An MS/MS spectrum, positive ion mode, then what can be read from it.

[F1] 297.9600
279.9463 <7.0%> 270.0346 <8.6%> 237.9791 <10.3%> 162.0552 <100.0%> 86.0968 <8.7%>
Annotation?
Not annotated. RT 1.6 min.

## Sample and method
Source: Mus musculus
Instrument: Q Exactive
Preparation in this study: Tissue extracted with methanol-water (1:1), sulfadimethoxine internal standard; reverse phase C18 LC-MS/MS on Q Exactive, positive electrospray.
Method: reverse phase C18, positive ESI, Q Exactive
Extract: methanol-water (1:1)
Material: stomach
Title: ABX 3D Mouse Plates 1-16
